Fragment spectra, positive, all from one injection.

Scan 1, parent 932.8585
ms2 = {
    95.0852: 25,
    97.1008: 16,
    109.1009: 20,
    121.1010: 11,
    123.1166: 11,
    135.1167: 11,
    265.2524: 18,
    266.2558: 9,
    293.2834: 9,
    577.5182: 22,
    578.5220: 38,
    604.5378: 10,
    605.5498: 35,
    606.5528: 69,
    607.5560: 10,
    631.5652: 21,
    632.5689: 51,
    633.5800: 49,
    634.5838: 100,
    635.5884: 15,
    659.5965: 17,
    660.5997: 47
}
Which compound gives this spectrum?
Lipid: TG 56:2 (C59H110O6, [M+NH4]+). tR 4351 s.
Peak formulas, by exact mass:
95.0852 C7H11+
97.1008 C7H13+
109.1009 C8H13+
121.1010 C9H13+
123.1166 C9H15+
135.1167 C10H15+
265.2524 C18H33O+
293.2834 C20H37O+
577.5182 C37H69O4+
605.5498 C39H73O4+
631.5652 C41H75O4+
633.5800 C41H77O4+
659.5965 C43H79O4+

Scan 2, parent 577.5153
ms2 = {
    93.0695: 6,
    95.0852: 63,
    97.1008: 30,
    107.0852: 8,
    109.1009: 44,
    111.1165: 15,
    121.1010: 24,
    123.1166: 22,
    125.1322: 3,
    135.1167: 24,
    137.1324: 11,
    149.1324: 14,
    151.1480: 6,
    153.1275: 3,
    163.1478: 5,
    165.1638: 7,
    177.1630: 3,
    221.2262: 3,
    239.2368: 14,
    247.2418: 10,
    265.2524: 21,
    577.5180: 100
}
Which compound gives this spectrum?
The ion is C37H69O4+. Likely class: Glycerolipids. (p = 1.00). tR 4352 s.
Peak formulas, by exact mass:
93.0695 C7H9+
95.0852 C7H11+
97.1008 C7H13+
107.0852 C8H11+
109.1009 C8H13+
111.1165 C8H15+
121.1010 C9H13+
123.1166 C9H15+
125.1322 C9H17+
135.1167 C10H15+
137.1324 C10H17+
149.1324 C11H17+
151.1480 C11H19+
153.1275 C10H17O+
163.1478 C12H19+
165.1638 C12H21+
177.1630 C13H21+
221.2262 C16H29+
239.2368 C16H31O+
247.2418 C18H31+
265.2524 C18H33O+
577.5180 C37H69O4+ precursor

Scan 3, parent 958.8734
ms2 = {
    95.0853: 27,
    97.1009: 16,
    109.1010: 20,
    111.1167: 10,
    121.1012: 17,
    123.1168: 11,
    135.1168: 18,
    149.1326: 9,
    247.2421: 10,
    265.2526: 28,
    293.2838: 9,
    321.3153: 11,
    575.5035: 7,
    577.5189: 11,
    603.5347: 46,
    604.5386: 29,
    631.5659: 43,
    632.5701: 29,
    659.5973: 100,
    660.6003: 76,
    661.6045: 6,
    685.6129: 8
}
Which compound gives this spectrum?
[M+NH4]+ of TG 58:3, C61H112O6 (rule-based lipid annotation). Sum composition; the individual chains are not resolved. tR 4352 s.
Peak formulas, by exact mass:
95.0853 C7H11+
97.1009 C7H13+
109.1010 C8H13+
111.1167 C8H15+
121.1012 C9H13+
123.1168 C9H15+
135.1168 C10H15+
149.1326 C11H17+
247.2421 C18H31+
265.2526 C18H33O+
293.2838 C20H37O+
321.3153 C22H41O+
575.5035 C37H67O4+
577.5189 C37H69O4+
603.5347 C39H71O4+
631.5659 C41H75O4+
632.5701 C41H76O4+•
659.5973 C43H79O4+
685.6129 C45H81O4+

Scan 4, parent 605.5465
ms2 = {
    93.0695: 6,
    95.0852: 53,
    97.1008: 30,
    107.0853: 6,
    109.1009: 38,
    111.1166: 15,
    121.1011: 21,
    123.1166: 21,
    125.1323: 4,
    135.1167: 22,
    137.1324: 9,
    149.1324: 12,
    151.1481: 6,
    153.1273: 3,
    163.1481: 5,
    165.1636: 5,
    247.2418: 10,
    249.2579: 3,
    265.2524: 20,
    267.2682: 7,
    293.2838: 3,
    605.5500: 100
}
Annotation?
The ion is C39H73O4+. Likely class: Glycerolipids. (p = 0.96). tR 4355 s.
Peak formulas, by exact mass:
93.0695 C7H9+
95.0852 C7H11+
97.1008 C7H13+
107.0853 C8H11+
109.1009 C8H13+
111.1166 C8H15+
121.1011 C9H13+
123.1166 C9H15+
125.1323 C9H17+
135.1167 C10H15+
137.1324 C10H17+
149.1324 C11H17+
151.1481 C11H19+
153.1273 C10H17O+
163.1481 C12H19+
165.1636 C12H21+
247.2418 C18H31+
249.2579 C18H33+
265.2524 C18H33O+
267.2682 C18H35O+
293.2838 C20H37O+
605.5500 C39H73O4+ precursor

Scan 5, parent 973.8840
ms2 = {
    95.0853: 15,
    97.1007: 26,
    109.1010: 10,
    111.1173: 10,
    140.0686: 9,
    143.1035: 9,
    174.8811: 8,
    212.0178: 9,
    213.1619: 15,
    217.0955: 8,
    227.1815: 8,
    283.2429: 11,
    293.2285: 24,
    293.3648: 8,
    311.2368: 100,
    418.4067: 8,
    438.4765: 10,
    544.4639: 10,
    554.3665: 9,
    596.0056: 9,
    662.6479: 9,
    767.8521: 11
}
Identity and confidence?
The ion is C61H117N2O6+. Another ion of the same compound would help confirm this. (p = 0.95). tR 4361 s.
Peak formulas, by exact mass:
95.0853 C7H11+
97.1007 C7H13+
109.1010 C8H13+
111.1173 C8H15+
212.0178 C8H6NO6+
283.2429 C21H31+
311.2368 C22H31O+

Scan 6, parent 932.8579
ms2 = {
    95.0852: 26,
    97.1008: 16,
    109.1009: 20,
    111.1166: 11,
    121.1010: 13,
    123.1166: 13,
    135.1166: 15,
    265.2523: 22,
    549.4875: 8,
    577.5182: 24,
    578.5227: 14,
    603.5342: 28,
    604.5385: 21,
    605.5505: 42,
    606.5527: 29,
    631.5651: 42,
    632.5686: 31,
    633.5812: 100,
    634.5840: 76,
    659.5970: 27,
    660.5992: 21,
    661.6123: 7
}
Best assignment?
[M+NH4]+ of TG 56:2, C59H110O6 (rule-based lipid annotation). tR 4362 s.
Peak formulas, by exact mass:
95.0852 C7H11+
97.1008 C7H13+
109.1009 C8H13+
111.1166 C8H15+
121.1010 C9H13+
123.1166 C9H15+
135.1166 C10H15+
265.2523 C18H33O+
549.4875 C35H65O4+
577.5182 C37H69O4+
603.5342 C39H71O4+
605.5505 C39H73O4+
631.5651 C41H75O4+
633.5812 C41H77O4+
659.5970 C43H79O4+
661.6123 C43H81O4+

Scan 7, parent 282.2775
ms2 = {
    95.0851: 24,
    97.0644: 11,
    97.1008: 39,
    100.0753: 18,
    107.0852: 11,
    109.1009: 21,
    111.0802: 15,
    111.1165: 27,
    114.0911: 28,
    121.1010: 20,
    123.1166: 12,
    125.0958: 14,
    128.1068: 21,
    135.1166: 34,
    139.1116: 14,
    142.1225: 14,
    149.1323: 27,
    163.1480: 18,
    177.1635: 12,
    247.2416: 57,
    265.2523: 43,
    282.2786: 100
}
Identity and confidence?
[M+H]+ of FA 18:1 amide, C18H35NO; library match, given at the level the spectrum supports. The chain is known only by its carbons and double bonds. Compound class: fatty acid amide. tR 4376 s.
Peak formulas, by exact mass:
95.0851 C7H11+
97.0644 C6H9O+
97.1008 C7H13+
100.0753 C5H10NO+
107.0852 C8H11+
109.1009 C8H13+
111.0802 C7H11O+
111.1165 C8H15+
114.0911 C6H12NO+
121.1010 C9H13+
123.1166 C9H15+
125.0958 C8H13O+
128.1068 C7H14NO+
135.1166 C10H15+
139.1116 C9H15O+
142.1225 C8H16NO+
149.1323 C11H17+
247.2416 C18H31+
265.2523 C18H33O+
282.2786 C18H36NO+ precursor

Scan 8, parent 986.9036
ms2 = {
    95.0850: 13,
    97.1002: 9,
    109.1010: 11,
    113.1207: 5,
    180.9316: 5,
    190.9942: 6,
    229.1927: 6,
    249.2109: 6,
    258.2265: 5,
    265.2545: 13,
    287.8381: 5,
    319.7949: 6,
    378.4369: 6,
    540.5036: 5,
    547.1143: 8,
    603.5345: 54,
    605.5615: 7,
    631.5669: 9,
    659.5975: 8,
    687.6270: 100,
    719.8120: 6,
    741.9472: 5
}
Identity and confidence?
triacylglycerol; TG 60:3; C63H116O6; [M+NH4]+. tR 4386 s.
Peak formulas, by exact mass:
95.0850 C7H11+
97.1002 C7H13+
109.1010 C8H13+
603.5345 C39H71O4+
631.5669 C41H75O4+
659.5975 C43H79O4+
687.6270 C45H83O4+

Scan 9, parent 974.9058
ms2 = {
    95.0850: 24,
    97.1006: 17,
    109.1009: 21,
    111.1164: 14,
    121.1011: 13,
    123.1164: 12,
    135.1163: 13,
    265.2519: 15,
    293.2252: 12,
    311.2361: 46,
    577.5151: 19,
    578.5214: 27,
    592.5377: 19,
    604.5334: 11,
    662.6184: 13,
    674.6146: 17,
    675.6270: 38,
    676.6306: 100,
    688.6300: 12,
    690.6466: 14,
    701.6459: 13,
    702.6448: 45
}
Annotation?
triacylglycerol; TG 59:2; C62H116O6; [M+NH4]+. Only the total of carbons and double bonds is known. tR 4406 s.
Peak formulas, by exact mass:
95.0850 C7H11+
97.1006 C7H13+
109.1009 C8H13+
111.1164 C8H15+
121.1011 C9H13+
123.1164 C9H15+
135.1163 C10H15+
265.2519 C18H33O+
293.2252 C22H29+
311.2361 C22H31O+
675.6270 C44H83O4+
701.6459 C46H85O4+

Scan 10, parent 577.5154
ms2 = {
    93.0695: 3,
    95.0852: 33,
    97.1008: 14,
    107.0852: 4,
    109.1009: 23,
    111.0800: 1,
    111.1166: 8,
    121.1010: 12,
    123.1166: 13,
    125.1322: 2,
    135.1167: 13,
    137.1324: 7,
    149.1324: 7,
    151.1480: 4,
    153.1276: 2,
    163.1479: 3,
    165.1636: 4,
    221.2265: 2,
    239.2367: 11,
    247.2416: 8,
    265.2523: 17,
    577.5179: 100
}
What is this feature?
The ion is C37H69O4+. Likely class: Glycerolipids. (p = 1.00). tR 4417 s.
Peak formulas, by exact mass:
93.0695 C7H9+
95.0852 C7H11+
97.1008 C7H13+
107.0852 C8H11+
109.1009 C8H13+
111.0800 C7H11O+
111.1166 C8H15+
121.1010 C9H13+
123.1166 C9H15+
125.1322 C9H17+
135.1167 C10H15+
137.1324 C10H17+
149.1324 C11H17+
151.1480 C11H19+
153.1276 C10H17O+
163.1479 C12H19+
165.1636 C12H21+
221.2265 C16H29+
239.2367 C16H31O+
247.2416 C18H31+
265.2523 C18H33O+
577.5179 C37H69O4+ precursor

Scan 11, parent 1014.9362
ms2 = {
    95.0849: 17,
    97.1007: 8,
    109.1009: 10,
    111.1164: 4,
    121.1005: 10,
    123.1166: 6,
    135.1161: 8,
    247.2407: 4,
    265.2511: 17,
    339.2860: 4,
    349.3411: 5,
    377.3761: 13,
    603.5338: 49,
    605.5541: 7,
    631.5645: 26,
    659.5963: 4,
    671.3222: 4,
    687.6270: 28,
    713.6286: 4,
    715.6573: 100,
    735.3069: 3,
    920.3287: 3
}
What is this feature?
[M+NH4]+ of TG 62:3, C65H120O6 (rule-based lipid annotation). Sum composition; the individual chains are not resolved. tR 4418 s.
Peak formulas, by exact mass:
95.0849 C7H11+
97.1007 C7H13+
109.1009 C8H13+
121.1005 C9H13+
123.1166 C9H15+
135.1161 C10H15+
247.2407 C18H31+
265.2511 C18H33O+
377.3761 C26H49O+
603.5338 C39H71O4+
631.5645 C41H75O4+
659.5963 C43H79O4+
687.6270 C45H83O4+
715.6573 C47H87O4+

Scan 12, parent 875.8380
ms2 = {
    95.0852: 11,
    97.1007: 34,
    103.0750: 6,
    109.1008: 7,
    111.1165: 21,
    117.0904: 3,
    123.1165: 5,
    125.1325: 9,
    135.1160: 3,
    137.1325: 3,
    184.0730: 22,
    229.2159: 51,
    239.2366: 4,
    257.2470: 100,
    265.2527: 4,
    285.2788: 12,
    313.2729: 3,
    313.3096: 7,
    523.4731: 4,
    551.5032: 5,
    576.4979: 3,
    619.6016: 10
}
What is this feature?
Ion C57H111O5+, likely [M+H]+ of C57H110O5; structure open. Likely class: Glycerolipids. (p = 0.94). tR 4420 s.
Peak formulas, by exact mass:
95.0852 C7H11+
97.1007 C7H13+
103.0750 C5H11O2+
109.1008 C8H13+
111.1165 C8H15+
123.1165 C9H15+
125.1325 C9H17+
184.0730 C9H12O4+•
229.2159 C14H29O2+
257.2470 C16H33O2+
265.2527 C18H33O+
285.2788 C18H37O2+
313.3096 C20H41O2+
523.4731 C33H63O4+
551.5032 C35H67O4+
619.6016 C41H79O3+

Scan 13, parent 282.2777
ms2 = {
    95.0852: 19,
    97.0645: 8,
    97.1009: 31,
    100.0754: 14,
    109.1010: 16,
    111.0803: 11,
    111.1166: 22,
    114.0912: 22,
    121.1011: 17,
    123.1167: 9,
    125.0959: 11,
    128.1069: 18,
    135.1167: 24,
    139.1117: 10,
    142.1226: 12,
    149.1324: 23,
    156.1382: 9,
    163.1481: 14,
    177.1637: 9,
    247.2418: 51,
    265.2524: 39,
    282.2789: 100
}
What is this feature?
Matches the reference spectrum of FA 18:1 amide: C18H35NO, ion [M+H]+. The chain is known only by its carbons and double bonds. Compound class: fatty acid amide. tR 4439 s.
Peak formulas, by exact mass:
95.0852 C7H11+
97.0645 C6H9O+
97.1009 C7H13+
100.0754 C5H10NO+
109.1010 C8H13+
111.0803 C7H11O+
111.1166 C8H15+
114.0912 C6H12NO+
121.1011 C9H13+
123.1167 C9H15+
125.0959 C8H13O+
128.1069 C7H14NO+
135.1167 C10H15+
139.1117 C9H15O+
142.1226 C8H16NO+
149.1324 C11H17+
156.1382 C9H18NO+
247.2418 C18H31+
265.2524 C18H33O+
282.2789 C18H36NO+ precursor

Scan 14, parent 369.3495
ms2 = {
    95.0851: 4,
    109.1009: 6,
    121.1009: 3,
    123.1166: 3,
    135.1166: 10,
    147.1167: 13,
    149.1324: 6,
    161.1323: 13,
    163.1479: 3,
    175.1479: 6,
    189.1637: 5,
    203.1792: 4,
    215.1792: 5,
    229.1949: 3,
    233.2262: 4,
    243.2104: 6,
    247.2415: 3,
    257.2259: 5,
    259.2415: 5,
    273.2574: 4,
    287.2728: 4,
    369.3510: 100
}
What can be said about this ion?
The ion is C27H45+. (p = 1.00). tR 4461 s.
Peak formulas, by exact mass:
95.0851 C7H11+
109.1009 C8H13+
121.1009 C9H13+
123.1166 C9H15+
135.1166 C10H15+
147.1167 C11H15+
149.1324 C11H17+
161.1323 C12H17+
163.1479 C12H19+
175.1479 C13H19+
189.1637 C14H21+
203.1792 C15H23+
215.1792 C16H23+
229.1949 C17H25+
233.2262 C17H29+
243.2104 C18H27+
247.2415 C18H31+
257.2259 C19H29+
259.2415 C19H31+
273.2574 C20H33+
287.2728 C21H35+
369.3510 C27H45+ precursor

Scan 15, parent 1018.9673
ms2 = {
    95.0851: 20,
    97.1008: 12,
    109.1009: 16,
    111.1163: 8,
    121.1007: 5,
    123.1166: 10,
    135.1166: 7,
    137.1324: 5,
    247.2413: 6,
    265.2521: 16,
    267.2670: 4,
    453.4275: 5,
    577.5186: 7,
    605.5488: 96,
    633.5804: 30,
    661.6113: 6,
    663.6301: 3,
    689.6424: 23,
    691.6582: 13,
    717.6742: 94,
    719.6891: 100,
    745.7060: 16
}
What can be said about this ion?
triacylglycerol; TG 62:1; C65H124O6; [M+NH4]+. Sum composition; the individual chains are not resolved. tR 4491 s.
Peak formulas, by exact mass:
95.0851 C7H11+
97.1008 C7H13+
109.1009 C8H13+
111.1163 C8H15+
121.1007 C9H13+
123.1166 C9H15+
135.1166 C10H15+
137.1324 C10H17+
247.2413 C18H31+
265.2521 C18H33O+
267.2670 C18H35O+
453.4275 C29H57O3+
577.5186 C37H69O4+
605.5488 C39H73O4+
633.5804 C41H77O4+
661.6113 C43H81O4+
689.6424 C45H85O4+
691.6582 C45H87O4+
717.6742 C47H89O4+
719.6891 C47H91O4+
745.7060 C49H93O4+

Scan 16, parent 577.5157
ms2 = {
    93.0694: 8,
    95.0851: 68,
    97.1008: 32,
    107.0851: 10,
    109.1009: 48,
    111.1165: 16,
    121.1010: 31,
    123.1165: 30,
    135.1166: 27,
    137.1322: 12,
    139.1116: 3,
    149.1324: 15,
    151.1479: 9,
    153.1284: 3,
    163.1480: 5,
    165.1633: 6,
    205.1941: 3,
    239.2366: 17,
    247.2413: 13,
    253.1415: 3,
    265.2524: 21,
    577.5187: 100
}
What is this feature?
The ion is C37H69O4+. Likely class: Glycerolipids. (p = 1.00). tR 4493 s.
Peak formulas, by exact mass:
93.0694 C7H9+
95.0851 C7H11+
97.1008 C7H13+
107.0851 C8H11+
109.1009 C8H13+
111.1165 C8H15+
121.1010 C9H13+
123.1165 C9H15+
135.1166 C10H15+
137.1322 C10H17+
139.1116 C9H15O+
149.1324 C11H17+
151.1479 C11H19+
163.1480 C12H19+
165.1633 C12H21+
205.1941 C15H25+
239.2366 C16H31O+
247.2413 C18H31+
265.2524 C18H33O+
577.5187 C37H69O4+ precursor

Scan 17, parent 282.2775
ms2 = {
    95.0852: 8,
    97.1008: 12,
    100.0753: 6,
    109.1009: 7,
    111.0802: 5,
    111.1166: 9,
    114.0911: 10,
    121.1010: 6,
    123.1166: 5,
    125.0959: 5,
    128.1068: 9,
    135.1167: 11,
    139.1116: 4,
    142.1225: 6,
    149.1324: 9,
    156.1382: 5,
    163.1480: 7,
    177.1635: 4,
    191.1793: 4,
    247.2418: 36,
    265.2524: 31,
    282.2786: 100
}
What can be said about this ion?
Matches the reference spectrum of FA 18:1 amide: C18H35NO, ion [M+H]+. tR 4500 s.
Peak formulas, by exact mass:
95.0852 C7H11+
97.1008 C7H13+
100.0753 C5H10NO+
109.1009 C8H13+
111.0802 C7H11O+
111.1166 C8H15+
114.0911 C6H12NO+
121.1010 C9H13+
123.1166 C9H15+
125.0959 C8H13O+
128.1068 C7H14NO+
135.1167 C10H15+
139.1116 C9H15O+
142.1225 C8H16NO+
149.1324 C11H17+
156.1382 C9H18NO+
247.2418 C18H31+
265.2524 C18H33O+
282.2786 C18H36NO+ precursor

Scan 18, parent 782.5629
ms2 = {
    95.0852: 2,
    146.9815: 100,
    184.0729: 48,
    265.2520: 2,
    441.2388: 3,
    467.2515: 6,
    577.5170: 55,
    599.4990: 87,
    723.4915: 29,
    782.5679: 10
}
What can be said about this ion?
[M+Na]+ of PC 34:1, C42H82NO8P. (p = 0.97). tR 4589 s.
Peak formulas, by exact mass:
146.9815 C2H5NaO4P+
467.2515 C23H41NaO6P+
599.4990 C37H68NaO4+
723.4915 C39H73NaO8P+
782.5679 C42H82NNaO8P+ precursor

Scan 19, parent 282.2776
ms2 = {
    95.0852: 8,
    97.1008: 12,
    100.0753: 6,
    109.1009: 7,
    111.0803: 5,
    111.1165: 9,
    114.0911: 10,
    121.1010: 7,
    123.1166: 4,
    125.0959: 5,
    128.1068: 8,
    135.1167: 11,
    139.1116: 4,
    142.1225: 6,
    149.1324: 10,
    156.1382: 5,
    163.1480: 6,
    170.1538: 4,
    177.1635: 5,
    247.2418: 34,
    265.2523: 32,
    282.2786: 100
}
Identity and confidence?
[M+H]+ of FA 18:1 amide, C18H35NO; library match, given at the level the spectrum supports. The chain is known only by its carbons and double bonds. tR 4621 s.
Peak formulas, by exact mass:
95.0852 C7H11+
97.1008 C7H13+
100.0753 C5H10NO+
109.1009 C8H13+
111.0803 C7H11O+
111.1165 C8H15+
114.0911 C6H12NO+
121.1010 C9H13+
123.1166 C9H15+
125.0959 C8H13O+
128.1068 C7H14NO+
135.1167 C10H15+
139.1116 C9H15O+
142.1225 C8H16NO+
149.1324 C11H17+
156.1382 C9H18NO+
170.1538 C10H20NO+
247.2418 C18H31+
265.2523 C18H33O+
282.2786 C18H36NO+ precursor

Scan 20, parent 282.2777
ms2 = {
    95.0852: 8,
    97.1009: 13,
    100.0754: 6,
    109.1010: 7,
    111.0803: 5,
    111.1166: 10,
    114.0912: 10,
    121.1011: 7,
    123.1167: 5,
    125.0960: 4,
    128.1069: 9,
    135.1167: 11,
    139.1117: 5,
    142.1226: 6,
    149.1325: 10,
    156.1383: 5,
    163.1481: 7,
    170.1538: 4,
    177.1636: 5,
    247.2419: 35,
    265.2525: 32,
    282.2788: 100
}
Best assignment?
C18H35NO, seen as [M+H]+: FA 18:1 amide. Compound class: fatty acid amide. tR 4683 s.
Peak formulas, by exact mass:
95.0852 C7H11+
97.1009 C7H13+
100.0754 C5H10NO+
109.1010 C8H13+
111.0803 C7H11O+
111.1166 C8H15+
114.0912 C6H12NO+
121.1011 C9H13+
123.1167 C9H15+
125.0960 C8H13O+
128.1069 C7H14NO+
135.1167 C10H15+
139.1117 C9H15O+
142.1226 C8H16NO+
149.1325 C11H17+
156.1383 C9H18NO+
170.1538 C10H20NO+
247.2419 C18H31+
265.2525 C18H33O+
282.2788 C18H36NO+ precursor

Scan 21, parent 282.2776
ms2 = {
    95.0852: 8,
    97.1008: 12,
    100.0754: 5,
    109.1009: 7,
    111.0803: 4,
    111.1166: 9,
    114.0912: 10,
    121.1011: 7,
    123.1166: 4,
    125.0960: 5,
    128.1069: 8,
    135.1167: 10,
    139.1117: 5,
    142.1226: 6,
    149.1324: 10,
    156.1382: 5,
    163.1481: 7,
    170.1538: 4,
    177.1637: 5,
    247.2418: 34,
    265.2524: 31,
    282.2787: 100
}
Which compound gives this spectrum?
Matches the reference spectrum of FA 18:1 amide: C18H35NO, ion [M+H]+. Compound class: fatty acid amide. tR 4745 s.
Peak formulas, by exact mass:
95.0852 C7H11+
97.1008 C7H13+
100.0754 C5H10NO+
109.1009 C8H13+
111.0803 C7H11O+
111.1166 C8H15+
114.0912 C6H12NO+
121.1011 C9H13+
123.1166 C9H15+
125.0960 C8H13O+
128.1069 C7H14NO+
135.1167 C10H15+
139.1117 C9H15O+
142.1226 C8H16NO+
149.1324 C11H17+
156.1382 C9H18NO+
170.1538 C10H20NO+
247.2418 C18H31+
265.2524 C18H33O+
282.2787 C18H36NO+ precursor

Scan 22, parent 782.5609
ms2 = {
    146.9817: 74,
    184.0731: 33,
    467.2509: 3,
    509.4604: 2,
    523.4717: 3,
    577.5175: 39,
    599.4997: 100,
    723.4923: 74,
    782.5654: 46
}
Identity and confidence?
[M+Na]+ of PC 34:1, C42H82NO8P. (p = 0.97). tR 4793 s.
Peak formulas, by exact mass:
146.9817 C2H5NaO4P+
599.4997 C37H68NaO4+
723.4923 C39H73NaO8P+
782.5654 C42H82NNaO8P+ precursor

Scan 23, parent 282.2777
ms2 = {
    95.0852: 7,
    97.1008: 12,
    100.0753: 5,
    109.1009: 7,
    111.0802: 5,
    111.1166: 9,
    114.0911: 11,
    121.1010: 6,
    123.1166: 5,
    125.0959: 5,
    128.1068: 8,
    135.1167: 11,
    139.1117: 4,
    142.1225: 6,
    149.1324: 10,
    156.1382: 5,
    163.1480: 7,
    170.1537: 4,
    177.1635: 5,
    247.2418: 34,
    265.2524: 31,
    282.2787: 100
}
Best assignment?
[M+H]+ of FA 18:1 amide, C18H35NO; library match, given at the level the spectrum supports. Belongs to fatty acid amide. tR 4874 s.
Peak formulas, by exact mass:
95.0852 C7H11+
97.1008 C7H13+
100.0753 C5H10NO+
109.1009 C8H13+
111.0802 C7H11O+
111.1166 C8H15+
114.0911 C6H12NO+
121.1010 C9H13+
123.1166 C9H15+
125.0959 C8H13O+
128.1068 C7H14NO+
135.1167 C10H15+
139.1117 C9H15O+
142.1225 C8H16NO+
149.1324 C11H17+
156.1382 C9H18NO+
170.1537 C10H20NO+
247.2418 C18H31+
265.2524 C18H33O+
282.2787 C18H36NO+ precursor

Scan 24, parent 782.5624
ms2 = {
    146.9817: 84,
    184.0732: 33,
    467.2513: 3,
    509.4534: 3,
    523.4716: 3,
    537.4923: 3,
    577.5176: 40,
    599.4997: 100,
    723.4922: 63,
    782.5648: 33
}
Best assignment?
[M+Na]+ of PC 34:1, C42H82NO8P. (p = 0.97). tR 4954 s.
Peak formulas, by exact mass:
146.9817 C2H5NaO4P+
599.4997 C37H68NaO4+
723.4922 C39H73NaO8P+
782.5648 C42H82NNaO8P+ precursor

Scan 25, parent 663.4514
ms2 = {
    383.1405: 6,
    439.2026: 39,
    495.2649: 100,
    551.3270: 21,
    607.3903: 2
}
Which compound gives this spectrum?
C42H63O4P, seen as [M+H]+. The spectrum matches Tris(2,4-di-tert-butylphenyl)phosphate, CC(C)(C)c1ccc(OP(=O)(Oc2ccc(C(C)(C)C)cc2C(C)(C)C)Oc2ccc(C(C)(C)C)cc2C(C)(C)C)c(C(C)(C)C)c1 (MSI level 2). A positional isomer or stereoisomer could give the same spectrum. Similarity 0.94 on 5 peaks. tR 5005 s.
Peak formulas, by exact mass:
383.1405 C22H24O4P+
439.2026 C26H32O4P+
495.2649 C30H40O4P+
551.3270 C34H48O4P+
607.3903 C38H56O4P+

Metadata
Organism or sample type: Homo sapiens
MS platform: LTQ Orbitrap Velos
Study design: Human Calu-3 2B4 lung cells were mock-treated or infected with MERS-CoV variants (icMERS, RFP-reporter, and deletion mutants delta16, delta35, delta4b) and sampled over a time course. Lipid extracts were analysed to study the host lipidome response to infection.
Sample: time: 18 hours; treatment: mock infection; material: Calu-3 2B4 cells; method: lipidomics, positive mode
Dataset: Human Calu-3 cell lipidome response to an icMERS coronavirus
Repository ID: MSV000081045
